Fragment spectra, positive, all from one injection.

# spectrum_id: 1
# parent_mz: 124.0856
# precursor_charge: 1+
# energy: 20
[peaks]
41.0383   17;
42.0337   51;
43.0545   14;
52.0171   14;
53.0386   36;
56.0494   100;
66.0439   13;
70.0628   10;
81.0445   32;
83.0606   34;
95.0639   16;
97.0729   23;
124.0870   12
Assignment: The ion is C6H10N3+. Retention 1.6 min.
Annotated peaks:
- 41.0383 C3H5+ (loss of C3H5N3)
- 42.0337 C2H4N+ (loss of C4H6N2)
- 43.0545 C3H7+ (loss of C3H3N3)
- 52.0171 C3H2N+ (loss of C3H8N2)
- 53.0386 C4H5+ (loss of C2H5N3)
- 56.0494 C3H6N+ (loss of C3H4N2)
- 81.0445 C4H5N2+ (loss of C2H5N)
- 83.0606 C4H7N2+ (loss of C2H3N)
- 124.0870 precursor

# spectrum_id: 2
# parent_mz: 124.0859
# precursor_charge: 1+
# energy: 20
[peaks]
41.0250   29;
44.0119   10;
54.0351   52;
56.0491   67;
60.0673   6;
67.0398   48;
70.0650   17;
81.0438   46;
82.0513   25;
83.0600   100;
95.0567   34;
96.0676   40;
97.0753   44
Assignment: The ion is C6H10N3+. Retention 1.6 min.
Annotated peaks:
- 56.0491 C3H6N+ (loss of C3H4N2)
- 70.0650 C4H8N+ (loss of C2H2N2)
- 81.0438 C4H5N2+ (loss of C2H5N)
- 83.0600 C4H7N2+ (loss of C2H3N)
- 97.0753 C5H9N2+ (loss of HCN)

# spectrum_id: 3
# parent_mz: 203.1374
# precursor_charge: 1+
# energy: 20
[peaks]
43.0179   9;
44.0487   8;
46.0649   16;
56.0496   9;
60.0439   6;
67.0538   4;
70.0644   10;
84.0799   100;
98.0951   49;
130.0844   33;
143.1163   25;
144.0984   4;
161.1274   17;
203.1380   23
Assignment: The ion is C9H19N2O3+. Likely class: Carboxylic acids and derivatives. Retention 1.5 min.
Annotated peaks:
- 43.0179 C2H3O+ (loss of C7H16N2O2)
- 44.0487 C2H6N+ (loss of C7H13NO3)
- 46.0649 C2H8N+ (loss of C7H11NO3)
- 56.0496 C3H6N+ (loss of C6H13NO3)
- 60.0439 C2H6NO+ (loss of C7H13NO2)
- 67.0538 C5H7+ (loss of C4H12N2O3)
- 70.0644 C4H8N+ (loss of C5H11NO3)
- 84.0799 C5H10N+ (loss of C4H9NO3)
- 98.0951 C6H12N+ (loss of C3H7NO3)
- 130.0844 C6H12NO2+ (loss of C3H7NO)
- 143.1163 C7H15N2O+ (loss of C2H4O2)
- 161.1274 C7H17N2O2+ (loss of C2H2O)
- 203.1380 precursor

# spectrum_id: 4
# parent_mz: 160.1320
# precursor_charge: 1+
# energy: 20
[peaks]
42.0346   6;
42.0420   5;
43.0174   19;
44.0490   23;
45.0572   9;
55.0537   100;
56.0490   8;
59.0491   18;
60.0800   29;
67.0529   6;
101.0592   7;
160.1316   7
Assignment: The ion is C8H18NO2+. Retention 1.5 min.
Annotated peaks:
- 43.0174 C2H3O+ (loss of C6H15NO)
- 44.0490 C2H6N+ (loss of C6H12O2)
- 55.0537 C4H7+ (loss of C4H11NO2)
- 56.0490 C3H6N+ (loss of C5H12O2)
- 59.0491 C3H7O+ (loss of C5H11NO)
- 60.0800 C3H10N+ (loss of C5H8O2)
- 67.0529 C5H7+ (loss of C3H11NO2)
- 101.0592 C5H9O2+ (loss of C3H9N)
- 160.1316 precursor

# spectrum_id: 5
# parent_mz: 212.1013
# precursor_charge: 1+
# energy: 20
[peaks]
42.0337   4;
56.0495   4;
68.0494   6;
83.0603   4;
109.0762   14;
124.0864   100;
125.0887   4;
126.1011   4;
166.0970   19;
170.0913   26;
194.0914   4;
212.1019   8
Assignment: The ion is C9H14N3O3+. Likely class: Carboxylic acids and derivatives. Retention 1.5 min.
Annotated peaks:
- 42.0337 C2H4N+ (loss of C7H10N2O3)
- 56.0495 C3H6N+ (loss of C6H8N2O3)
- 68.0494 C4H6N+ (loss of C5H8N2O3)
- 83.0603 C4H7N2+ (loss of C5H7NO3)
- 109.0762 C6H9N2+ (loss of C3H5NO3)
- 124.0864 C6H10N3+ (loss of C3H4O3)
- 126.1011 C6H12N3+ (loss of C3H2O3)
- 166.0970 C8H12N3O+ (loss of CH2O2)
- 170.0913 C7H12N3O2+ (loss of C2H2O)
- 194.0914 C9H12N3O2+ (loss of H2O)
- 212.1019 precursor

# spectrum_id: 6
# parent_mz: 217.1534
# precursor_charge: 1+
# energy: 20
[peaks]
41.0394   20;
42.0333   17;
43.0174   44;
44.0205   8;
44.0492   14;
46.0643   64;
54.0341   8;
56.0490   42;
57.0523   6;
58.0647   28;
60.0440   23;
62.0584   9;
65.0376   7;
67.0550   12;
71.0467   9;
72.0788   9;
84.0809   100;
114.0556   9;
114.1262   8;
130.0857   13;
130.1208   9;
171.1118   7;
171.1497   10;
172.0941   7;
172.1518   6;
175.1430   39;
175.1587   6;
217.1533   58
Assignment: Likely formula C10H20N2O3 ([M+H]+, ion C10H21N2O3+). Likely class: Carboxylic acids and derivatives. Retention 1.5 min.
Chance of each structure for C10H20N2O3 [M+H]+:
- N2-acetyl,N6,N6-dimethyllysine, CC(=O)NC(CCCCN(C)C)C(=O)O (29%)
- something else (71%)
Annotated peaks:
- 42.0333 C2H4N+ (loss of C8H17NO3)
- 43.0174 C2H3O+ (loss of C8H18N2O2)
- 44.0492 C2H6N+ (loss of C8H15NO3)
- 46.0643 C2H8N+ (loss of C8H13NO3)
- 54.0341 C3H4N+ (loss of C7H17NO3)
- 56.0490 C3H6N+ (loss of C7H15NO3)
- 58.0647 C3H8N+ (loss of C7H13NO3)
- 60.0440 C2H6NO+ (loss of C8H15NO2)
- 65.0376 C5H5+ (loss of C5H16N2O3)
- 84.0809 C5H10N+ (loss of C5H11NO3)
- 114.1262 C7H16N+ (loss of C3H5NO3)
- 130.0857 C6H12NO2+ (loss of C4H9NO)
- 130.1208 C7H16NO+ (loss of C3H5NO2)
- 171.1118 C8H15N2O2+ (loss of C2H6O)
- 175.1430 C8H19N2O2+ (loss of C2H2O)
- 217.1533 precursor

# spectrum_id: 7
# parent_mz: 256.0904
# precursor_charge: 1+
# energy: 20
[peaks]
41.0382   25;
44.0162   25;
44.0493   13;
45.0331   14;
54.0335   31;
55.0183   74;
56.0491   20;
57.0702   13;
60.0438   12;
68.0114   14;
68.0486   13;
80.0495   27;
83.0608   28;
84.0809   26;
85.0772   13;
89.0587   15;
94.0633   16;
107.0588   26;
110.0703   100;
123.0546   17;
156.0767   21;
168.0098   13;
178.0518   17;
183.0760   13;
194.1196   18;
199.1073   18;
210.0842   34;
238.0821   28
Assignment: The ion is C10H14N3O5+. Retention 1.5 min.
Annotated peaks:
- 41.0382 C3H5+
- 44.0493 C2H6N+
- 45.0331 C2H5O+
- 54.0335 C3H4N+
- 55.0183 C3H3O+
- 56.0491 C3H6N+
- 57.0702 C4H9+ (loss of C6H5N3O5)
- 60.0438 C2H6NO+ (loss of C8H8N2O4)
- 68.0486 C4H6N+ (loss of C6H8N2O5)
- 80.0495 C5H6N+ (loss of C5H8N2O5)
- 84.0809 C5H10N+ (loss of C5H4N2O5)
- 89.0587 C4H9O2+ (loss of C6H5N3O3)
- 107.0588 C6H7N2+ (loss of C4H7NO5)
- 110.0703 C5H8N3+ (loss of C5H6O5)
- 123.0546 C6H7N2O+ (loss of C4H7NO4)
- 183.0760 C8H11N2O3+ (loss of C2H3NO2)

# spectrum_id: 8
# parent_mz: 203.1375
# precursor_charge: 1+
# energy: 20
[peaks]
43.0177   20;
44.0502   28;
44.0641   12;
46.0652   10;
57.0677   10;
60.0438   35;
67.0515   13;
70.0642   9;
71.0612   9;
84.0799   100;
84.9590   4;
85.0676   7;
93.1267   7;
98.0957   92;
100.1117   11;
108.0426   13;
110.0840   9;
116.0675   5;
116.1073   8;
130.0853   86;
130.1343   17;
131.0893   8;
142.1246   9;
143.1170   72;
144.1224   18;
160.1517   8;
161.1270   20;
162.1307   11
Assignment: The ion is C9H19N2O3+. Retention 1.5 min.
Annotated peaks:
- 43.0177 C2H3O+ (loss of C7H16N2O2)
- 46.0652 C2H8N+ (loss of C7H11NO3)
- 60.0438 C2H6NO+ (loss of C7H13NO2)
- 70.0642 C4H8N+ (loss of C5H11NO3)
- 84.0799 C5H10N+ (loss of C4H9NO3)
- 98.0957 C6H12N+ (loss of C3H7NO3)
- 100.1117 C6H14N+ (loss of C3H5NO3)
- 130.0853 C6H12NO2+ (loss of C3H7NO)
- 143.1170 C7H15N2O+ (loss of C2H4O2)
- 161.1270 C7H17N2O2+ (loss of C2H2O)

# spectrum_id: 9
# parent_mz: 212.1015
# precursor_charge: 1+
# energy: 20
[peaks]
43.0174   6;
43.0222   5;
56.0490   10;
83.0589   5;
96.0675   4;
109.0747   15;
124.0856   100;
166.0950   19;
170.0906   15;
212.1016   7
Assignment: The ion is C9H14N3O3+. Retention 1.5 min.
Annotated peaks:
- 43.0174 C2H3O+ (loss of C7H11N3O2)
- 56.0490 C3H6N+ (loss of C6H8N2O3)
- 83.0589 C4H7N2+ (loss of C5H7NO3)
- 109.0747 C6H9N2+ (loss of C3H5NO3)
- 124.0856 C6H10N3+ (loss of C3H4O3)
- 170.0906 C7H12N3O2+ (loss of C2H2O)
- 212.1016 precursor

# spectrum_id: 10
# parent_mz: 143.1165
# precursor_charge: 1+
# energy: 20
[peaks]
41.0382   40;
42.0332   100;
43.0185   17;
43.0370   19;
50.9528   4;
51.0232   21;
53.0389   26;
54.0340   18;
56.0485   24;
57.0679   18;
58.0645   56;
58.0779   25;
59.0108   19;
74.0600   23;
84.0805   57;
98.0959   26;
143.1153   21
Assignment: The ion is C7H15N2O+. Retention 1.5 min.
Chance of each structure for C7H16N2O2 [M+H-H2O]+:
- N-Methyllysine, CNCCCCC(N)C(=O)O (13%)
- something else (87%)
Annotated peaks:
- 41.0382 C3H5+ (loss of C4H10N2O)
- 42.0332 C2H4N+ (loss of C5H11NO)
- 43.0185 C2H3O+ (loss of C5H12N2)
- 51.0232 C4H3+ (loss of C3H12N2O)
- 53.0389 C4H5+ (loss of C3H10N2O)
- 54.0340 C3H4N+ (loss of C4H11NO)
- 56.0485 C3H6N+ (loss of C4H9NO)
- 58.0645 C3H8N+ (loss of C4H7NO)
- 74.0600 C3H8NO+ (loss of C4H7N)
- 84.0805 C5H10N+ (loss of C2H5NO)
- 98.0959 C6H12N+ (loss of CH3NO)
- 143.1153 precursor

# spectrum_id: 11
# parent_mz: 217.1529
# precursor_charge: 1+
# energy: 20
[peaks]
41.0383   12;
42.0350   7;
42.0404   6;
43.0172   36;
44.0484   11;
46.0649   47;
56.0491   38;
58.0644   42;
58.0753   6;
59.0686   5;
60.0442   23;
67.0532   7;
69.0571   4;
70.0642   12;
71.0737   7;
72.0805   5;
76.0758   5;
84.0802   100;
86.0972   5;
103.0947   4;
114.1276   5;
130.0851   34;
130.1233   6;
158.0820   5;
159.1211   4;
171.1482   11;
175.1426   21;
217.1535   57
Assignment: Likely formula C10H20N2O3 ([M+H]+, ion C10H21N2O3+). Retention 1.6 min.
Chance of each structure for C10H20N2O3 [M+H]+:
- N2-acetyl,N6,N6-dimethyllysine, CC(=O)NC(CCCCN(C)C)C(=O)O (29%)
- something else (71%)
Annotated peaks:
- 41.0383 C3H5+ (loss of C7H16N2O3)
- 43.0172 C2H3O+ (loss of C8H18N2O2)
- 44.0484 C2H6N+ (loss of C8H15NO3)
- 46.0649 C2H8N+ (loss of C8H13NO3)
- 56.0491 C3H6N+ (loss of C7H15NO3)
- 58.0644 C3H8N+ (loss of C7H13NO3)
- 60.0442 C2H6NO+ (loss of C8H15NO2)
- 67.0532 C5H7+ (loss of C5H14N2O3)
- 70.0642 C4H8N+ (loss of C6H13NO3)
- 72.0805 C4H10N+ (loss of C6H11NO3)
- 76.0758 C3H10NO+ (loss of C7H11NO2)
- 84.0802 C5H10N+ (loss of C5H11NO3)
- 114.1276 C7H16N+ (loss of C3H5NO3)
- 130.0851 C6H12NO2+ (loss of C4H9NO)
- 171.1482 C9H19N2O+ (loss of CH2O2)
- 175.1426 C8H19N2O2+ (loss of C2H2O)
- 217.1535 precursor

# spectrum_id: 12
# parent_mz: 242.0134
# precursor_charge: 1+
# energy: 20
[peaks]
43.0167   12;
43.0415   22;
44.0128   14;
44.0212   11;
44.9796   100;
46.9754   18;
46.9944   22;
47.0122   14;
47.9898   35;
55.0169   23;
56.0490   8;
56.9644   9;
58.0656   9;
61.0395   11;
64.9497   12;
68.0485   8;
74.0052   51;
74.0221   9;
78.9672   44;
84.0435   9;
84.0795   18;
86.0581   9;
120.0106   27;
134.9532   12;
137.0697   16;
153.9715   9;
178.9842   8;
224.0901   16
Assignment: Likely formula C6H11NO5S2 ([M+H]+, ion C6H12NO5S2+). Retention 1.5 min.
Chance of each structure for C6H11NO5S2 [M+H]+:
- 3-Mercaptolactate-cysteine disulfide, NC(CSSCC(O)C(=O)O)C(=O)O (33%)
- something else (67%)
Annotated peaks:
- 43.0167 C2H3O+ (loss of C4H9NO4S2)
- 44.0128 CH2NO+ (loss of C5H10O4S2)
- 44.9796 CHS+ (loss of C5H11NO5S)
- 46.9944 CH3S+ (loss of C5H9NO5S)
- 47.0122 CH3O2+ (loss of C5H9NO3S2)
- 55.0169 C3H3O+ (loss of C3H9NO4S2)
- 56.0490 C3H6N+ (loss of C3H6O5S2)
- 58.0656 C3H8N+ (loss of C3H4O5S2)
- 68.0485 C4H6N+ (loss of C2H6O5S2)
- 74.0052 C2H4NS+ (loss of C4H8O5S)
- 78.9672 CH3S2+ (loss of C5H9NO5)
- 84.0435 C4H6NO+ (loss of C2H6O4S2)
- 84.0795 C5H10N+ (loss of CH2O5S2)
- 120.0106 C3H6NO2S+ (loss of C3H6O3S)

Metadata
Organism: Homo sapiens
Acquired on: Bruker TIMS tof MS
Extract: FASP residue (concentrate)
Material: urine
This injection: chromatography: Reversed phase; Bruker Intensity Solo 1.8 C18-2 (2.1 × 100 mm 1.8 μm 90 Å)
Title: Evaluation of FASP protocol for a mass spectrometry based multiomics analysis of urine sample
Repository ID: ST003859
